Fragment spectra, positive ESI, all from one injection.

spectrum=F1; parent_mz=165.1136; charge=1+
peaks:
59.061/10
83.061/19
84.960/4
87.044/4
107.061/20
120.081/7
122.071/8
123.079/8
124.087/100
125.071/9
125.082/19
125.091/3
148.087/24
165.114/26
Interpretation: Composition C8H13N4+; not identified further. Estimated probability 1.00. It comes off at 6.8 min.
Annotated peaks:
  59.061 C2H7N2+
  83.061 C4H7N2+ (loss of C4H6N2)
  107.061 C6H7N2+ (loss of C2H6N2)
  122.071 C6H8N3+ (loss of C2H5N)
  124.087 C6H10N3+ (loss of C2H3N)
  125.082 C5H9N4+ (loss of C3H4)
  148.087 C8H10N3+ (loss of NH3)
  165.114 precursor

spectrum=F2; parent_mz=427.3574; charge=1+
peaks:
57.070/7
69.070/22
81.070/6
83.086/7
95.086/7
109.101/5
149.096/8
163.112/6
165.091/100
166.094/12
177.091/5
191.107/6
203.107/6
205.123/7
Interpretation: Composition C29H47O2+; not identified further. Class: Prenol lipids. Estimated probability 0.94. It comes off at 6.8 min.
Annotated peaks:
  57.070 C4H9+
  69.070 C5H9+
  81.070 C6H9+
  83.086 C6H11+
  95.086 C7H11+
  109.101 C8H13+
  149.096 C10H13O+
  163.112 C11H15O+
  165.091 C10H13O2+
  177.091 C11H13O2+
  191.107 C12H15O2+
  203.107 C13H15O2+
  205.123 C13H17O2+

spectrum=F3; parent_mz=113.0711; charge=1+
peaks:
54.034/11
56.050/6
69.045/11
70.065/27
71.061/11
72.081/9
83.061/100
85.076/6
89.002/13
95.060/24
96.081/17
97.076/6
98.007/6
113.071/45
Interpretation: Likely formula C5H8N2O ([M+H]+, ion C5H9N2O+). Estimated probability 0.76. It comes off at 6.8 min.
Annotated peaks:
  54.034 C3H4N+ (loss of C2H5NO)
  56.050 C3H6N+ (loss of C2H3NO)
  69.045 C3H5N2+ (loss of C2H4O)
  70.065 C4H8N+ (loss of HNCO)
  71.061 C3H7N2+ (loss of C2H2O)
  83.061 C4H7N2+ (loss of CH2O)
  85.076 C4H9N2+ (loss of CO)
  95.060 C5H7N2+ (loss of H2O)
  113.071 precursor

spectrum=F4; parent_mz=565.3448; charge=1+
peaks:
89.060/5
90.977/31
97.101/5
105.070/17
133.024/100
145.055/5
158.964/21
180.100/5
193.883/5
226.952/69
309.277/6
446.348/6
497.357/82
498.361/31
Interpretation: No confident match or formula. It comes off at 7.0 min.

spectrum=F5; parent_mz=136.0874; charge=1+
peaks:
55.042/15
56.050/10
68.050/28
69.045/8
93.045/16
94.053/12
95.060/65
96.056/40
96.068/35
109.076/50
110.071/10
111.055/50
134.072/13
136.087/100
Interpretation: Composition C7H10N3+; not identified further. Estimated probability 0.94. It comes off at 7.0 min.
Annotated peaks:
  56.050 C3H6N+ (loss of C4H4N2)
  68.050 C4H6N+ (loss of C3H4N2)
  69.045 C3H5N2+ (loss of C4H5N)
  93.045 C5H5N2+ (loss of C2H5N)
  94.053 C5H6N2+•
  95.060 C5H7N2+ (loss of C2H3N)
  96.056 C4H6N3+ (loss of C3H4)
  109.076 C6H9N2+ (loss of HCN)
  110.071 C5H8N3+ (loss of C2H2)
  136.087 precursor

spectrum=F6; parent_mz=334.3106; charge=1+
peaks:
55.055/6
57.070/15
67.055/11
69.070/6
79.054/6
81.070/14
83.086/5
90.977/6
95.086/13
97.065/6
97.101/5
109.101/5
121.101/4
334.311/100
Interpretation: Composition C22H40NO+; not identified further. Estimated probability 1.00. It comes off at 7.0 min.
Annotated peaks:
  55.055 C4H7+
  57.070 C4H9+
  67.055 C5H7+
  69.070 C5H9+
  79.054 C6H7+
  81.070 C6H9+
  83.086 C6H11+
  95.086 C7H11+
  97.065 C6H9O+
  97.101 C7H13+
  109.101 C8H13+
  121.101 C9H13+
  334.311 precursor

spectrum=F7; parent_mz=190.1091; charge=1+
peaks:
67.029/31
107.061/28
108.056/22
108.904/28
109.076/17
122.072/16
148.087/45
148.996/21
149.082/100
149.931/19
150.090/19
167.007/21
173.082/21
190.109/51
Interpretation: Composition C9H12N5+; not identified further. Estimated probability 0.99. It comes off at 7.1 min.
Annotated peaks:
  67.029 C3H3N2+
  107.061 C6H7N2+ (loss of C3H5N3)
  108.056 C5H6N3+ (loss of C4H6N2)
  109.076 C6H9N2+ (loss of C3H3N3)
  122.072 C6H8N3+ (loss of C3H4N2)
  148.087 C8H10N3+ (loss of CH2N2)
  149.082 C7H9N4+ (loss of C2H3N)
  150.090 C7H10N4+•
  173.082 C9H9N4+ (loss of NH3)
  190.109 precursor

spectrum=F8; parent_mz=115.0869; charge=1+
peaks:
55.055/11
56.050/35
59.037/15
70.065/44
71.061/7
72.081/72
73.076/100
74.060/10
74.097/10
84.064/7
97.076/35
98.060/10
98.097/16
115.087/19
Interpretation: Likely formula C5H10N2O ([M+H]+, ion C5H11N2O+). Estimated probability 0.91. It comes off at 7.2 min.
Annotated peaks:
  55.055 C4H7+ (loss of CH4N2O)
  56.050 C3H6N+ (loss of C2H5NO)
  70.065 C4H8N+ (loss of CH3NO)
  71.061 C3H7N2+ (loss of C2H4O)
  72.081 C4H10N+ (loss of HNCO)
  73.076 C3H9N2+ (loss of C2H2O)
  74.060 C3H8NO+ (loss of C2H3N)
  97.076 C5H9N2+ (loss of H2O)
  98.060 C5H8NO+ (loss of NH3)
  115.087 precursor

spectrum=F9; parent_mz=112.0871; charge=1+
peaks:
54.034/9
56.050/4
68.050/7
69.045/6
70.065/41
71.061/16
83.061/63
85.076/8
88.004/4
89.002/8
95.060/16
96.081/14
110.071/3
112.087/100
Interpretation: Composition C5H10N3+; not identified further. Estimated probability 1.00. It comes off at 7.2 min.
Annotated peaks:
  54.034 C3H4N+ (loss of C2H6N2)
  56.050 C3H6N+ (loss of C2H4N2)
  68.050 C4H6N+ (loss of CH4N2)
  69.045 C3H5N2+ (loss of C2H5N)
  70.065 C4H8N+ (loss of CH2N2)
  71.061 C3H7N2+ (loss of C2H3N)
  83.061 C4H7N2+ (loss of CH3N)
  85.076 C4H9N2+ (loss of HCN)
  95.060 C5H7N2+ (loss of NH3)
  112.087 precursor

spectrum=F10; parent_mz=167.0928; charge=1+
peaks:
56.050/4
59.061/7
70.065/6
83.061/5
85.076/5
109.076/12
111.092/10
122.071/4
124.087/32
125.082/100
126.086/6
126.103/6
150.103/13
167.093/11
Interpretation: Composition C7H11N4O+; not identified further. Class: Organonitrogen compounds. Estimated probability 0.98. It comes off at 7.2 min.
Annotated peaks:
  56.050 C3H6N+
  59.061 C2H7N2+
  70.065 C4H8N+ (loss of C3H3N3O)
  83.061 C4H7N2+ (loss of C3H4N2O)
  85.076 C4H9N2+ (loss of C3H2N2O)
  109.076 C6H9N2+ (loss of CH2N2O)
  111.092 C6H11N2+ (loss of CN2O)
  122.071 C6H8N3+ (loss of CH3NO)
  124.087 C6H10N3+ (loss of HNCO)
  125.082 C5H9N4+ (loss of C2H2O)
  167.093 precursor

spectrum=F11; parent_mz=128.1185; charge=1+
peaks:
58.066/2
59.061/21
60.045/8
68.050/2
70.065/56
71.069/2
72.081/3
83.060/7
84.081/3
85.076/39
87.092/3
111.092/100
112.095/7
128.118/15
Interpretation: Composition C6H14N3+; not identified further. Estimated probability 1.00. It comes off at 7.3 min.
Annotated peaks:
  59.061 C2H7N2+ (loss of C4H7N)
  70.065 C4H8N+ (loss of C2H6N2)
  83.060 C4H7N2+ (loss of C2H7N)
  85.076 C4H9N2+ (loss of C2H5N)
  111.092 C6H11N2+ (loss of NH3)
  128.118 precursor
Structure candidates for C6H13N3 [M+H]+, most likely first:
  10% 2-(2-methyl-4,5-dihydroimidazol-1-yl)ethanamine, CC1=NCCN1CCN
  90% not listed

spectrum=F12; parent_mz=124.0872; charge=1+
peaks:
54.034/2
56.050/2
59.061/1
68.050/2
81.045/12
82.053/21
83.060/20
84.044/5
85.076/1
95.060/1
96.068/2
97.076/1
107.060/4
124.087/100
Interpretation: Composition C6H10N3+; not identified further. Estimated probability 1.00. It comes off at 7.3 min.
Annotated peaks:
  54.034 C3H4N+ (loss of C3H6N2)
  56.050 C3H6N+ (loss of C3H4N2)
  59.061 C2H7N2+ (loss of C4H3N)
  68.050 C4H6N+ (loss of C2H4N2)
  81.045 C4H5N2+ (loss of C2H5N)
  83.060 C4H7N2+ (loss of C2H3N)
  85.076 C4H9N2+ (loss of C2HN)
  95.060 C5H7N2+ (loss of CH3N)
  97.076 C5H9N2+ (loss of HCN)
  107.060 C6H7N2+ (loss of NH3)
  124.087 precursor

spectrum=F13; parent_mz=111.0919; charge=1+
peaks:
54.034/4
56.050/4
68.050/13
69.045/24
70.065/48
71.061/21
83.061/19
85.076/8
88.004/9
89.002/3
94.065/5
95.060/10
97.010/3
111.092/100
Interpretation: Composition C6H11N2+; not identified further. Estimated probability 1.00. It comes off at 7.3 min.
Annotated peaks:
  54.034 C3H4N+ (loss of C3H7N)
  56.050 C3H6N+ (loss of C3H5N)
  68.050 C4H6N+ (loss of C2H5N)
  69.045 C3H5N2+ (loss of C3H6)
  70.065 C4H8N+ (loss of C2H3N)
  71.061 C3H7N2+ (loss of C3H4)
  83.061 C4H7N2+ (loss of C2H4)
  85.076 C4H9N2+ (loss of C2H2)
  94.065 C6H8N+ (loss of NH3)
  95.060 C5H7N2+ (loss of CH4)
  111.092 precursor

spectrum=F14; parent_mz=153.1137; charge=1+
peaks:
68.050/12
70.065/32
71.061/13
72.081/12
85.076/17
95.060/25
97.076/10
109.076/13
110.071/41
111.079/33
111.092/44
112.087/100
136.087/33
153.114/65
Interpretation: Composition C7H13N4+; not identified further. Estimated probability 1.00. It comes off at 7.3 min.
Annotated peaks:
  68.050 C4H6N+ (loss of C3H7N3)
  70.065 C4H8N+ (loss of C3H5N3)
  71.061 C3H7N2+ (loss of C4H6N2)
  72.081 C4H10N+ (loss of C3H3N3)
  85.076 C4H9N2+ (loss of C3H4N2)
  95.060 C5H7N2+ (loss of C2H6N2)
  97.076 C5H9N2+ (loss of C2H4N2)
  109.076 C6H9N2+ (loss of CH4N2)
  110.071 C5H8N3+ (loss of C2H5N)
  111.092 C6H11N2+ (loss of CH2N2)
  112.087 C5H10N3+ (loss of C2H3N)
  136.087 C7H10N3+ (loss of NH3)
  153.114 precursor

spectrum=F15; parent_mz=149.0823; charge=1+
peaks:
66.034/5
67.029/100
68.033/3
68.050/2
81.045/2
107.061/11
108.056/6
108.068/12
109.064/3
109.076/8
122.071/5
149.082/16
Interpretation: Composition C7H9N4+; not identified further. Estimated probability 1.00. It comes off at 7.4 min.
Annotated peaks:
  66.034 C4H4N+ (loss of C3H5N3)
  67.029 C3H3N2+ (loss of C4H6N2)
  107.061 C6H7N2+ (loss of CH2N2)
  108.056 C5H6N3+ (loss of C2H3N)
  108.068 C6H8N2+•
  109.076 C6H9N2+ (loss of CN2)
  122.071 C6H8N3+ (loss of HCN)
  149.082 precursor

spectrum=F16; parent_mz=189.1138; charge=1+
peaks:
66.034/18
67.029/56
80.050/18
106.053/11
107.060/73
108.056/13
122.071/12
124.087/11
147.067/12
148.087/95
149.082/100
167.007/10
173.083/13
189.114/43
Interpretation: Ion formula probably C10H13N4+. Estimated probability 0.69. It comes off at 7.4 min.
Annotated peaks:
  66.034 C4H4N+
  67.029 C3H3N2+
  80.050 C5H6N+
  106.053 C6H6N2+•
  107.060 C6H7N2+ (loss of C4H6N2)
  108.056 C5H6N3+ (loss of C5H7N)
  122.071 C6H8N3+ (loss of C4H5N)
  124.087 C6H10N3+ (loss of C4H3N)
  147.067 C7H7N4+ (loss of C3H6)
  148.087 C8H10N3+ (loss of C2H3N)
  149.082 C7H9N4+ (loss of C3H4)
  173.083 C9H9N4+ (loss of CH4)
  189.114 precursor

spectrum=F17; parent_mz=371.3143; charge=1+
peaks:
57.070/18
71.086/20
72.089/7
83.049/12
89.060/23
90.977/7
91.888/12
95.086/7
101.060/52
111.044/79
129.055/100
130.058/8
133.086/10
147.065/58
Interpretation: Formula C22H42O4, ion [M+H]+. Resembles Di(2-ethylhexyl) adipate (CCCCC(CC)COC(=O)CCCCC(=O)OCC(CC)CCCC) but not peak for peak; possibly an isomer. Belongs to Lipids and lipid-like molecules > Fatty Acyls. It comes off at 7.4 min.
Annotated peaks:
  57.070 C4H9+
  71.086 C5H11+
  83.049 C5H7O+
  101.060 C5H9O2+
  111.044 C6H7O2+
  129.055 C6H9O3+
  147.065 C6H11O4+

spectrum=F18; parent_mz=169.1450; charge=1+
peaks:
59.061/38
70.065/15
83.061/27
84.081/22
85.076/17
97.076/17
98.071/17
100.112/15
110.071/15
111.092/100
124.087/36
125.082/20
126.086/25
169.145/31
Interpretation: Likely formula C8H16N4 ([M+H]+, ion C8H17N4+). Estimated probability 0.81. It comes off at 7.5 min.
Annotated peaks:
  59.061 C2H7N2+
  70.065 C4H8N+ (loss of C4H9N3)
  83.061 C4H7N2+ (loss of C4H10N2)
  84.081 C5H10N+ (loss of C3H7N3)
  85.076 C4H9N2+ (loss of C4H8N2)
  97.076 C5H9N2+ (loss of C3H8N2)
  98.071 C4H8N3+ (loss of C4H9N)
  100.112 C6H14N+ (loss of C2H3N3)
  110.071 C5H8N3+ (loss of C3H9N)
  111.092 C6H11N2+ (loss of C2H6N2)
  124.087 C6H10N3+ (loss of C2H7N)
  125.082 C5H9N4+ (loss of C3H8)
  169.145 precursor

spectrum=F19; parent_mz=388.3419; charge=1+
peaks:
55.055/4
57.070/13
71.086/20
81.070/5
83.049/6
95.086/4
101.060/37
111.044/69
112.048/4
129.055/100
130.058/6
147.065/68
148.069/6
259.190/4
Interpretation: Best structure, with high confidence: Di(2-ethylhexyl) adipate, CCCCC(CC)COC(=O)CCCCC(=O)OCC(CC)CCCC (C22H42O4, [M+NH4]+). Class: Fatty Acyls. Estimated probability 0.91. It comes off at 7.5 min.
Annotated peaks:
  57.070 C4H9+
  71.086 C5H11+
  81.070 C6H9+
  83.049 C5H7O+
  101.060 C5H9O2+
  111.044 C6H7O2+
  129.055 C6H9O3+
  147.065 C6H11O4+
Structure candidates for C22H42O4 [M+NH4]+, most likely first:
  91% Di(2-ethylhexyl) adipate, CCCCC(CC)COC(=O)CCCCC(=O)OCC(CC)CCCC
  9% not listed

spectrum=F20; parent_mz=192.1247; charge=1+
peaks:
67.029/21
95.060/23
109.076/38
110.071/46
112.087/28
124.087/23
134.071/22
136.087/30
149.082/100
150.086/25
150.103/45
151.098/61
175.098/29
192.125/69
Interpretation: Ion formula probably C9H14N5+. Estimated probability 0.88. It comes off at 7.5 min.
Annotated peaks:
  67.029 C3H3N2+
  95.060 C5H7N2+ (loss of C4H7N3)
  109.076 C6H9N2+ (loss of C3H5N3)
  110.071 C5H8N3+ (loss of C4H6N2)
  112.087 C5H10N3+ (loss of C4H4N2)
  124.087 C6H10N3+ (loss of C3H4N2)
  134.071 C7H8N3+ (loss of C2H6N2)
  136.087 C7H10N3+ (loss of C2H4N2)
  149.082 C7H9N4+ (loss of C2H5N)
  150.103 C8H12N3+ (loss of CH2N2)
  151.098 C7H11N4+ (loss of C2H3N)
  175.098 C9H11N4+ (loss of NH3)
  192.125 precursor

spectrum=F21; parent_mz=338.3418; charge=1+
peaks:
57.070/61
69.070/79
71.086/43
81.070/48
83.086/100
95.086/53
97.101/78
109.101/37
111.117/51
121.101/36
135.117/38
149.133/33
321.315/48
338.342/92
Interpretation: FA 22:1 amide, C22H43NO, [M+H]+ (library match). Belongs to fatty acid amide. It comes off at 7.6 min.
Annotated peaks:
  57.070 C4H9+
  69.070 C5H9+
  71.086 C5H11+
  81.070 C6H9+
  83.086 C6H11+
  95.086 C7H11+
  97.101 C7H13+
  109.101 C8H13+
  111.117 C8H15+
  121.101 C9H13+
  135.117 C10H15+
  149.133 C11H17+
  321.315 C22H41O+ (loss of NH3)
  338.342 precursor

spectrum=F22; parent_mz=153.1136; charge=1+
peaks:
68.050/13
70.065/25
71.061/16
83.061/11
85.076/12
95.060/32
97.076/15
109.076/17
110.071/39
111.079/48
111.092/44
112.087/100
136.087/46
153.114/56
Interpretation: Composition C7H13N4+; not identified further. Estimated probability 0.98. It comes off at 7.7 min.
Annotated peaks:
  68.050 C4H6N+ (loss of C3H7N3)
  70.065 C4H8N+ (loss of C3H5N3)
  71.061 C3H7N2+ (loss of C4H6N2)
  83.061 C4H7N2+ (loss of C3H6N2)
  85.076 C4H9N2+ (loss of C3H4N2)
  95.060 C5H7N2+ (loss of C2H6N2)
  97.076 C5H9N2+ (loss of C2H4N2)
  109.076 C6H9N2+ (loss of CH4N2)
  110.071 C5H8N3+ (loss of C2H5N)
  111.092 C6H11N2+ (loss of CH2N2)
  112.087 C5H10N3+ (loss of C2H3N)
  136.087 C7H10N3+ (loss of NH3)
  153.114 precursor

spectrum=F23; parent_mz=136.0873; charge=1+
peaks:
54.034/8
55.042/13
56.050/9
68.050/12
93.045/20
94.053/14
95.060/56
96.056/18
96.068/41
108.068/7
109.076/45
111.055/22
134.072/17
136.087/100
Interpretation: Composition C7H10N3+; not identified further. Estimated probability 0.94. It comes off at 7.7 min.
Annotated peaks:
  54.034 C3H4N+ (loss of C4H6N2)
  56.050 C3H6N+ (loss of C4H4N2)
  68.050 C4H6N+ (loss of C3H4N2)
  93.045 C5H5N2+ (loss of C2H5N)
  94.053 C5H6N2+•
  95.060 C5H7N2+ (loss of C2H3N)
  96.056 C4H6N3+ (loss of C3H4)
  108.068 C6H8N2+•
  109.076 C6H9N2+ (loss of HCN)
  136.087 precursor

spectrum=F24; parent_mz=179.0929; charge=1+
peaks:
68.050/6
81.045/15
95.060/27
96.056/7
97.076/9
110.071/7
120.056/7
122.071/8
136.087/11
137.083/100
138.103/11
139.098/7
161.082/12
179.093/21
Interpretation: Composition C8H11N4O+; not identified further. Estimated probability 0.96. It comes off at 7.7 min.
Annotated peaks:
  68.050 C4H6N+
  81.045 C4H5N2+ (loss of C4H6N2O)
  95.060 C5H7N2+ (loss of C3H4N2O)
  96.056 C4H6N3+ (loss of C4H5NO)
  97.076 C5H9N2+ (loss of C3H2N2O)
  110.071 C5H8N3+ (loss of C3H3NO)
  120.056 C6H6N3+ (loss of C2H5NO)
  122.071 C6H8N3+ (loss of C2H3NO)
  136.087 C7H10N3+ (loss of HNCO)
  137.083 C6H9N4+ (loss of C2H2O)
  161.082 C8H9N4+ (loss of H2O)
  179.093 precursor

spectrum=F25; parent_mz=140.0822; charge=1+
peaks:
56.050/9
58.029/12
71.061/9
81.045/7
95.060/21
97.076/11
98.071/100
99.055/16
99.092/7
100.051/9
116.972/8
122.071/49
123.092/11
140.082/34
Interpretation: Likely formula C6H9N3O ([M+H]+, ion C6H10N3O+). Estimated probability 0.85. It comes off at 7.7 min.
Annotated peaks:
  56.050 C3H6N+ (loss of C3H4N2O)
  58.029 C2H4NO+ (loss of C4H6N2)
  71.061 C3H7N2+ (loss of C3H3NO)
  81.045 C4H5N2+ (loss of C2H5NO)
  95.060 C5H7N2+ (loss of CH3NO)
  97.076 C5H9N2+ (loss of HNCO)
  98.071 C4H8N3+ (loss of C2H2O)
  99.055 C4H7N2O+ (loss of C2H3N)
  100.051 C3H6N3O+ (loss of C3H4)
  122.071 C6H8N3+ (loss of H2O)
  140.082 precursor

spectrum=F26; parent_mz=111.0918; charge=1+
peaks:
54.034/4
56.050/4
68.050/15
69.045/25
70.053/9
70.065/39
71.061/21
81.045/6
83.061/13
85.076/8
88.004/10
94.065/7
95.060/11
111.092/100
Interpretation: Composition C6H11N2+; not identified further. Estimated probability 1.00. It comes off at 7.8 min.
Annotated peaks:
  54.034 C3H4N+ (loss of C3H7N)
  56.050 C3H6N+ (loss of C3H5N)
  68.050 C4H6N+ (loss of C2H5N)
  69.045 C3H5N2+ (loss of C3H6)
  70.065 C4H8N+ (loss of C2H3N)
  71.061 C3H7N2+ (loss of C3H4)
  81.045 C4H5N2+ (loss of C2H6)
  83.061 C4H7N2+ (loss of C2H4)
  85.076 C4H9N2+ (loss of C2H2)
  94.065 C6H8N+ (loss of NH3)
  95.060 C5H7N2+ (loss of CH4)
  111.092 precursor

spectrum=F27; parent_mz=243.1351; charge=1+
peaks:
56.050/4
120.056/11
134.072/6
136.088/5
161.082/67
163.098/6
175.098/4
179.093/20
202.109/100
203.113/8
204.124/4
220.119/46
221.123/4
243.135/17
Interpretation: Composition C12H15N6+; not identified further. This ion alone may not settle the call. Estimated probability 0.97. It comes off at 7.8 min.
Annotated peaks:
  56.050 C3H6N+
  120.056 C6H6N3+
  134.072 C7H8N3+
  136.088 C7H10N3+
  161.082 C8H9N4+ (loss of C4H6N2)
  163.098 C8H11N4+ (loss of C4H4N2)
  202.109 C10H12N5+ (loss of C2H3N)
  204.124 C10H14N5+ (loss of C2HN)
  243.135 precursor

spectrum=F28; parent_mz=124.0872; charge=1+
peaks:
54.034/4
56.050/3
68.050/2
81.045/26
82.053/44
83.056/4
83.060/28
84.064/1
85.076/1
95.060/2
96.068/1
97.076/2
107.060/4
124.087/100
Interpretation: Composition C6H10N3+; not identified further. Estimated probability 1.00. It comes off at 7.8 min.
Annotated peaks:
  54.034 C3H4N+ (loss of C3H6N2)
  56.050 C3H6N+ (loss of C3H4N2)
  81.045 C4H5N2+ (loss of C2H5N)
  83.060 C4H7N2+ (loss of C2H3N)
  95.060 C5H7N2+ (loss of CH3N)
  107.060 C6H7N2+ (loss of NH3)
  124.087 precursor

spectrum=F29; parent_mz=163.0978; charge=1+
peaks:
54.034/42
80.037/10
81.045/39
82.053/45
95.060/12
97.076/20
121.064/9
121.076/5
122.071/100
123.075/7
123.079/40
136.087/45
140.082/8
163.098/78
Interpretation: Composition C8H11N4+; not identified further. Estimated probability 1.00. It comes off at 7.8 min.
Annotated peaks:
  54.034 C3H4N+
  80.037 C4H4N2+•
  81.045 C4H5N2+ (loss of C4H6N2)
  95.060 C5H7N2+ (loss of C3H4N2)
  97.076 C5H9N2+ (loss of C3H2N2)
  121.076 C7H9N2+ (loss of CH2N2)
  122.071 C6H8N3+ (loss of C2H3N)
  136.087 C7H10N3+ (loss of HCN)
  163.098 precursor

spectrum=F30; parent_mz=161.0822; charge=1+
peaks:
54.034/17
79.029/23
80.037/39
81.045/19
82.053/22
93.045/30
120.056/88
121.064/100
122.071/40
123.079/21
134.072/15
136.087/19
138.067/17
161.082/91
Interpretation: Composition C8H9N4+; not identified further. Estimated probability 1.00. It comes off at 7.8 min.
Annotated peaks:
  54.034 C3H4N+
  79.029 C4H3N2+ (loss of C4H6N2)
  80.037 C4H4N2+•
  81.045 C4H5N2+ (loss of C4H4N2)
  93.045 C5H5N2+ (loss of C3H4N2)
  120.056 C6H6N3+ (loss of C2H3N)
  121.064 C6H7N3+•
  122.071 C6H8N3+ (loss of C2HN)
  134.072 C7H8N3+ (loss of HCN)
  161.082 precursor

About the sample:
Source: Homo sapiens
Instrument: Q Exactive
Study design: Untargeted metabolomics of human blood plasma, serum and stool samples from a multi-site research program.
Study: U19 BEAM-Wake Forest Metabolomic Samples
